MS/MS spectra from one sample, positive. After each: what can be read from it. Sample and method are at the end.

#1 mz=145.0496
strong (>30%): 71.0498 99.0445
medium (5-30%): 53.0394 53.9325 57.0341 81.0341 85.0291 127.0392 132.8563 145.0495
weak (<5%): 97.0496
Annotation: The ion is C6H9O4+. Eluted at 0.3 min.
Peak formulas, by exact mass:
- 53.0394: C4H5+ (C2H4O4 lost)
- 57.0341: C3H5O+ (C3H4O3 lost)
- 71.0498: C4H7O+ (C2H2O3 lost)
- 81.0341: C5H5O+ (CH2O2 + H2O lost)
- 85.0291: C4H5O2+ (C2H4O2 lost)
- 99.0445: C5H7O2+ (CH2O2 lost)
- 127.0392: C6H7O3+ (H2O lost)
- 145.0495: C6H9O4+ precursor

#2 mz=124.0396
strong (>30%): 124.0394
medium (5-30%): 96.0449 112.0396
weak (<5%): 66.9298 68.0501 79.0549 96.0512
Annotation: The ion is C6H6NO2+. Eluted at 0.3 min.
Candidates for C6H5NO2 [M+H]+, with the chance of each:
- 5-hydroxypyridine-2-carbaldehyde, O=Cc1ccc(O)cn1: 7%
- 3-hydroxypyridine-2-carbaldehyde, O=Cc1ncccc1O: 4%
- 4-oxo-1H-pyridine-2-carbaldehyde, O=Cc1cc(=O)cc[nH]1: 4%
- [1,3]dioxolo[4,5-b]pyridine, c1cnc2c(c1)OCO2: 4%
- not listed: 81%
Peak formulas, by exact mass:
- 68.0501: C4H6N+ (C2O2 lost)
- 96.0449: C5H6NO+ (CO lost)
- 124.0394: C6H6NO2+ precursor

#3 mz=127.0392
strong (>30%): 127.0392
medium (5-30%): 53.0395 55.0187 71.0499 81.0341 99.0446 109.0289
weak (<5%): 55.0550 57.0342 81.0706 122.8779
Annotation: The ion is C6H7O3+. Class: Pyrans. Eluted at 0.3 min.
Peak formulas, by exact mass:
- 53.0395: C4H5+ (C2H2O3 lost)
- 55.0187: C3H3O+ (C3H4O2 lost)
- 55.0550: C4H7+ (C2O3 lost)
- 57.0342: C3H5O+ (C3H2O2 lost)
- 71.0499: C4H7O+ (C2O2 lost)
- 81.0341: C5H5O+ (CH2O2 lost)
- 99.0446: C5H7O2+ (CO lost)
- 109.0289: C6H5O2+ (H2O lost)
- 127.0392: C6H7O3+ precursor

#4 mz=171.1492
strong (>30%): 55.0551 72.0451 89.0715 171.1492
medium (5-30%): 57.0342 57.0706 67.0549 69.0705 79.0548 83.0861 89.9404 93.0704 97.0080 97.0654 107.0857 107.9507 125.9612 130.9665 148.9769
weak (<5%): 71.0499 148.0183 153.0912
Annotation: Ion C9H19N2O+, likely [M+H]+ of C9H18N2O; structure open. Eluted at 0.4 min.
Candidates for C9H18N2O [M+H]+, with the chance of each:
- 3-Cyclohexyl-1,1-dimethylurea, CN(C)C(=O)NC1CCCCC1: 40%
- not listed: 60%
Peak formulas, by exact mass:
- 55.0551: C4H7+ (C5H12N2O lost)
- 57.0342: C3H5O+ (C6H14N2 lost)
- 57.0706: C4H9+ (C5H10N2O lost)
- 67.0549: C5H7+ (C4H12N2O lost)
- 69.0705: C5H9+ (C4H10N2O lost)
- 71.0499: C4H7O+ (C5H12N2 lost)
- 72.0451: C3H6NO+ (C6H13N lost)
- 79.0548: C6H7+ (C3H12N2O lost)
- 83.0861: C6H11+ (C3H8N2O lost)
- 89.0715: C3H9N2O+ (C6H10 lost)
- 93.0704: C7H9+ (C2H10N2O lost)
- 97.0654: C6H9O+ (C3H10N2 lost)
- 107.0857: C8H11+ (CH8N2O lost)
- 171.1492: C9H19N2O+ precursor

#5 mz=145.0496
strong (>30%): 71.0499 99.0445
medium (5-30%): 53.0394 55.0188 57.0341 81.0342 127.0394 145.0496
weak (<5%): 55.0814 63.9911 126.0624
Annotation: The ion is C6H9O4+. Eluted at 0.4 min.
Peak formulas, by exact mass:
- 53.0394: C4H5+ (C2H4O4 lost)
- 55.0188: C3H3O+ (C3H6O3 lost)
- 57.0341: C3H5O+ (C3H4O3 lost)
- 71.0499: C4H7O+ (C2H2O3 lost)
- 81.0342: C5H5O+ (CH2O2 + H2O lost)
- 99.0445: C5H7O2+ (CH2O2 lost)
- 127.0394: C6H7O3+ (H2O lost)
- 145.0496: C6H9O4+ precursor

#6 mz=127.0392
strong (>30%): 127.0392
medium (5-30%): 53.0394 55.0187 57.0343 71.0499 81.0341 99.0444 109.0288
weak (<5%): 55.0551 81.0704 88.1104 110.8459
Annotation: The ion is C6H7O3+. Class: Pyrans. Eluted at 0.4 min.
Peak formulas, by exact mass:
- 53.0394: C4H5+ (C2H2O3 lost)
- 55.0187: C3H3O+ (C3H4O2 lost)
- 55.0551: C4H7+ (C2O3 lost)
- 57.0343: C3H5O+ (C3H2O2 lost)
- 71.0499: C4H7O+ (C2O2 lost)
- 81.0341: C5H5O+ (CH2O2 lost)
- 99.0444: C5H7O2+ (CO lost)
- 109.0288: C6H5O2+ (H2O lost)
- 127.0392: C6H7O3+ precursor

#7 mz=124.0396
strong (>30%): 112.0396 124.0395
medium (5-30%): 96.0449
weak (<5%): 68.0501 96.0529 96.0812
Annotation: The ion is C6H6NO2+. Eluted at 0.4 min.
Candidates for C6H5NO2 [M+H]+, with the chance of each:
- 5-hydroxypyridine-2-carbaldehyde, O=Cc1ccc(O)cn1: 7%
- 3-hydroxypyridine-2-carbaldehyde, O=Cc1ncccc1O: 4%
- 4-oxo-1H-pyridine-2-carbaldehyde, O=Cc1cc(=O)cc[nH]1: 4%
- [1,3]dioxolo[4,5-b]pyridine, c1cnc2c(c1)OCO2: 4%
- not listed: 81%
Peak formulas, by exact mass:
- 68.0501: C4H6N+ (C2O2 lost)
- 96.0449: C5H6NO+ (CO lost)
- 124.0395: C6H6NO2+ precursor

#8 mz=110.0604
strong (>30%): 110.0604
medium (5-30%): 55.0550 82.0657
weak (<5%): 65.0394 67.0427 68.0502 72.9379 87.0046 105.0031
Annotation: The ion is C6H8NO+. Eluted at 0.5 min.
Peak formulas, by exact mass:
- 55.0550: C4H7+ (C2HNO lost)
- 65.0394: C5H5+ (CH3NO lost)
- 68.0502: C4H6N+ (C2H2O lost)
- 82.0657: C5H8N+ (CO lost)
- 110.0604: C6H8NO+ precursor

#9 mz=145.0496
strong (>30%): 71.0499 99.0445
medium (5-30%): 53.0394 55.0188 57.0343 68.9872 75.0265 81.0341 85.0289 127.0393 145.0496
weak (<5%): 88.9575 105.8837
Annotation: The ion is C6H9O4+. Eluted at 0.5 min.
Peak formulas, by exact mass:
- 53.0394: C4H5+ (C2H4O4 lost)
- 55.0188: C3H3O+ (C3H6O3 lost)
- 57.0343: C3H5O+ (C3H4O3 lost)
- 71.0499: C4H7O+ (C2H2O3 lost)
- 81.0341: C5H5O+ (CH2O2 + H2O lost)
- 85.0289: C4H5O2+ (C2H4O2 lost)
- 99.0445: C5H7O2+ (CH2O2 lost)
- 127.0393: C6H7O3+ (H2O lost)
- 145.0496: C6H9O4+ precursor

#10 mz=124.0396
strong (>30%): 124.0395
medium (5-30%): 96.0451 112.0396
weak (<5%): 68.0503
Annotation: The ion is C6H6NO2+. Eluted at 0.6 min.
Candidates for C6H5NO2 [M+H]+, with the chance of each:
- 5-hydroxypyridine-2-carbaldehyde, O=Cc1ccc(O)cn1: 7%
- 3-hydroxypyridine-2-carbaldehyde, O=Cc1ncccc1O: 4%
- 4-oxo-1H-pyridine-2-carbaldehyde, O=Cc1cc(=O)cc[nH]1: 4%
- [1,3]dioxolo[4,5-b]pyridine, c1cnc2c(c1)OCO2: 4%
- not listed: 81%
Peak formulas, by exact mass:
- 68.0503: C4H6N+ (C2O2 lost)
- 96.0451: C5H6NO+ (CO lost)
- 124.0395: C6H6NO2+ precursor

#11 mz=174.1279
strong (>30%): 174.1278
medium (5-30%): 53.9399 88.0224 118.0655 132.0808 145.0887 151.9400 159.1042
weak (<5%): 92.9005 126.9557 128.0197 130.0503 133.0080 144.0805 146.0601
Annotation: The ion is C12H16N+. Eluted at 0.6 min.
Candidates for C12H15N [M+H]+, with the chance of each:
- 2,2,4-Trimethyl-1,2-dihydroquinoline, CC1=CC(C)(C)Nc2ccccc21: 37%
- not listed: 63%
Peak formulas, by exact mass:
- 118.0655: C8H8N+ (C4H8 lost)
- 132.0808: C9H10N+ (C3H6 lost)
- 144.0805: C10H10N+ (C2H6 lost)
- 145.0887: C10H11N+•
- 159.1042: C11H13N+•
- 174.1278: C12H16N+ precursor

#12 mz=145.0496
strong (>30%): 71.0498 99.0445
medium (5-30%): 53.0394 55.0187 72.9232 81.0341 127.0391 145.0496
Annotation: The ion is C6H9O4+. Eluted at 0.6 min.
Peak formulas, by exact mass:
- 53.0394: C4H5+ (C2H4O4 lost)
- 55.0187: C3H3O+ (C3H6O3 lost)
- 71.0498: C4H7O+ (C2H2O3 lost)
- 81.0341: C5H5O+ (CH2O2 + H2O lost)
- 99.0445: C5H7O2+ (CH2O2 lost)
- 127.0391: C6H7O3+ (H2O lost)
- 145.0496: C6H9O4+ precursor

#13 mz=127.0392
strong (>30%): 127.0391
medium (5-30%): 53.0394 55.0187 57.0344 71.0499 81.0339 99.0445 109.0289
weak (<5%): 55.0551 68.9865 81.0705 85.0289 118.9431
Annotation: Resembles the [M+H]+ spectrum of patulin (O=C1C=C2C(=CCOC2O)O1, m/z 155.0339); the precursor differs by -CO. Likely C6H6O3, observed as [M+H]+. Treat the relationship as a lead only. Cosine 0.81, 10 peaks. Possibly an in-source product of scan 12. Eluted at 0.6 min.
Peak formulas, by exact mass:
- 53.0394: C4H5+ (C2H2O3 lost)
- 55.0187: C3H3O+ (C3H4O2 lost)
- 55.0551: C4H7+ (C2O3 lost)
- 57.0344: C3H5O+ (C3H2O2 lost)
- 71.0499: C4H7O+ (C2O2 lost)
- 81.0339: C5H5O+ (CH2O2 lost)
- 85.0289: C4H5O2+ (C2H2O lost)
- 99.0445: C5H7O2+ (CO lost)
- 109.0289: C6H5O2+ (H2O lost)
- 127.0391: C6H7O3+ precursor

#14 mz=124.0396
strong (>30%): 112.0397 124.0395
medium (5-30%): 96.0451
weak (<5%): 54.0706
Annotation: The ion is C6H6NO2+. Eluted at 0.7 min.
Peak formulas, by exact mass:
- 96.0451: C5H6NO+ (CO lost)
- 124.0395: C6H6NO2+ precursor

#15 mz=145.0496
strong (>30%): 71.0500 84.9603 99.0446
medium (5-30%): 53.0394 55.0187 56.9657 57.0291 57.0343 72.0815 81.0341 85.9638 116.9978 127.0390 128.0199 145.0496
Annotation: The ion is C6H9O4+. Eluted at 0.7 min.
Peak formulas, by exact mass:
- 53.0394: C4H5+ (C2H4O4 lost)
- 55.0187: C3H3O+ (C3H6O3 lost)
- 57.0343: C3H5O+ (C3H4O3 lost)
- 71.0500: C4H7O+ (C2H2O3 lost)
- 81.0341: C5H5O+ (CH2O2 + H2O lost)
- 99.0446: C5H7O2+ (CH2O2 lost)
- 127.0390: C6H7O3+ (H2O lost)
- 145.0496: C6H9O4+ precursor

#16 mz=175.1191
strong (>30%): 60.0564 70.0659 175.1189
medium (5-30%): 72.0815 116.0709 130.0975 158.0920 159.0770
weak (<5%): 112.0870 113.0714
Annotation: Arginine, C6H14N4O2, [M+H]+, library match (level 2). SMILES N=C(N)NCCCC(N)C(=O)O. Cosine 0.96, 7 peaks. Eluted at 0.8 min.
Peak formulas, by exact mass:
- 70.0659: C4H8N+ (C2H7N3O2 lost)
- 72.0815: C4H10N+ (C2H5N3O2 lost)
- 112.0870: C5H10N3+ (CH5NO2 lost)
- 116.0709: C5H10NO2+ (*CCCC(N)C(=O)O)
- 130.0975: C5H12N3O+ (CH3NO lost)
- 175.1189: C6H15N4O2+ precursor

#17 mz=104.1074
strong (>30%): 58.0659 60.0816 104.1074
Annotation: The ion is C5H14NO+. Class: Organonitrogen compounds. May be an in-source fragment. Eluted at 0.8 min.
Peak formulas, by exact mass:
- 58.0659: C3H8N+ (C2H6O lost)
- 60.0816: C3H10N+ (C2H4O lost)
- 104.1074: C5H14NO+ precursor

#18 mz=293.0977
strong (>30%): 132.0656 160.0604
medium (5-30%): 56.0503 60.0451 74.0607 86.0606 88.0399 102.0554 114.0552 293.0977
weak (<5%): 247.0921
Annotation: Level 2: EDTA | C10H16N2O8 | [M+H]+ | O=C(O)CN(CCN(CC(=O)O)CC(=O)O)CC(=O)O. Compound class: Organic acids and derivatives / Carboxylic acids and derivatives. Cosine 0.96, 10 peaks. Eluted at 0.8 min.
Peak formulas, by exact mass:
- 56.0503: C3H6N+
- 60.0451: C2H6NO+
- 74.0607: C3H8NO+
- 86.0606: C4H8NO+
- 88.0399: C3H6NO2+
- 102.0554: C4H8NO2+ (C6H9NO6 lost)
- 114.0552: C5H8NO2+ (C5H9NO6 lost)
- 132.0656: C5H10NO3+ (C5H7NO5 lost)
- 160.0604: C6H10NO4+ (*CCN(CC(=O)O)CC(=O)O)
- 293.0977: C10H17N2O8+ precursor

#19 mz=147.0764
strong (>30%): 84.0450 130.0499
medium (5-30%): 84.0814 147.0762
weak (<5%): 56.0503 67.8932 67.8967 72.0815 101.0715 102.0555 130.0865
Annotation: [M+H]+ of Glutamine (C5H10N2O3); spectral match. N=C(O)CCC(N)C(=O)O. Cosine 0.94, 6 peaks. Eluted at 0.8 min.
Peak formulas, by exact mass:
- 56.0503: C3H6N+ (C2H5NO3 lost)
- 84.0450: C4H6NO+ (CH5NO2 lost)
- 101.0715: C4H9N2O+ (CH2O2 lost)
- 102.0555: C4H8NO2+ (CH3NO lost)
- 130.0499: C5H8NO3+ (NH3 lost)
- 147.0762: C5H11N2O3+ precursor

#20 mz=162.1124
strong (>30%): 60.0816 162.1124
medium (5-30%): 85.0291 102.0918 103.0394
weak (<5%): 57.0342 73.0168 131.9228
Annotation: The ion is C7H16NO3+. Class: Organonitrogen compounds. Eluted at 0.8 min.
Peak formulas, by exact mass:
- 57.0342: C3H5O+ (C4H11NO2 lost)
- 60.0816: C3H10N+ (C4H6O3 lost)
- 85.0291: C4H5O2+ (C3H11NO lost)
- 102.0918: C5H12NO+ (C2H4O2 lost)
- 103.0394: C4H7O3+ (C3H9N lost)
- 162.1124: C7H16NO3+ precursor

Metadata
Sample origin: Mus musculus domesticus
MS platform: Q Exactive
Material: serum
Title: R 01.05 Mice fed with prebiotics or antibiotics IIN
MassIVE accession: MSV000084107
